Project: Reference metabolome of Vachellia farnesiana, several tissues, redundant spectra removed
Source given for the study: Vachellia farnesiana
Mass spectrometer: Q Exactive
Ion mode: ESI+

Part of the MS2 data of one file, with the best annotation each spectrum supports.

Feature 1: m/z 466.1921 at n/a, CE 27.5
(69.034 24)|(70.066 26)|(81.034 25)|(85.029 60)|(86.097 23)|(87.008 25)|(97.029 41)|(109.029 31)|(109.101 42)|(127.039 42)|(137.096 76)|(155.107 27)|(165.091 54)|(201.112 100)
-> Ion formula C19H32NO12+; adduct and structure open. (p = 1.00).
Peak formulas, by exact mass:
201.112 = C10H17O4+
165.091 = C10H13O2+
155.107 = C9H15O2+
137.096 = C9H13O+
127.039 = C6H7O3+
109.101 = C8H13+
109.029 = C6H5O2+
97.029 = C5H5O2+
87.008 = C3H3O3+
85.029 = C4H5O2+
81.034 = C5H5O+
69.034 = C4H5O+

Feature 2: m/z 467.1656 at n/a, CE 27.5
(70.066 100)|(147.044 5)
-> Unassigned.

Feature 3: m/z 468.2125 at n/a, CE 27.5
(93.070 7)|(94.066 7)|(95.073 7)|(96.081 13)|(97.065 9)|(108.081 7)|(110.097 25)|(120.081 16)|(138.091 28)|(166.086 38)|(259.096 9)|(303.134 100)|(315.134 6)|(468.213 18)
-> Likely formula C25H29N3O6 ([M+H]+, ion C25H30N3O6+). (p = 0.72).
Peak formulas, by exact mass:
468.213 = C25H30N3O6+ precursor
315.134 = C17H19N2O4+
303.134 = C16H19N2O4+
259.096 = C15H15O4+
166.086 = C9H12NO2+
138.091 = C8H12NO+
120.081 = C8H10N+
110.097 = C7H12N+
108.081 = C7H10N+
97.065 = C6H9O+
96.081 = C6H10N+
94.066 = C6H8N+
93.070 = C7H9+

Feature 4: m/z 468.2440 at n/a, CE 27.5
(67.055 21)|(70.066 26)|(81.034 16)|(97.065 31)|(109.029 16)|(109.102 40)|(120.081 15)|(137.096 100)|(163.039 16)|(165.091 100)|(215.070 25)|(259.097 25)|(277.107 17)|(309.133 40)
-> Ion formula C20H38NO11+; adduct and structure open. (p = 0.93).
Peak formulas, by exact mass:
215.070 = C13H11O3+
165.091 = C10H13O2+
163.039 = C9H7O3+
137.096 = C9H13O+
109.102 = C8H13+
109.029 = C6H5O2+
97.065 = C6H9O+
81.034 = C5H5O+
67.055 = C5H7+

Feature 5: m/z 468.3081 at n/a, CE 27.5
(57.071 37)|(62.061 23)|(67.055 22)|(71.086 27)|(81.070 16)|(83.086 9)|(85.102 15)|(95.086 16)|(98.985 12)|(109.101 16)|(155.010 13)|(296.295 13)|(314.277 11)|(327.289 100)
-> LPE 17:0, C22H46NO7P, [M+H]+; lysophosphatidylethanolamine by its class-specific fragments. Branching and the place of the chain on the backbone are not determined.
Peak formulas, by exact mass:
327.289 = C20H39O3+
296.295 = C19H38NO+
155.010 = C3H8O5P+
109.101 = C8H13+
98.985 = H4O4P+
95.086 = C7H11+
85.102 = C6H13+
83.086 = C6H11+
81.070 = C6H9+
71.086 = C5H11+
67.055 = C5H7+
62.061 = C2H8NO+
57.071 = C4H9+
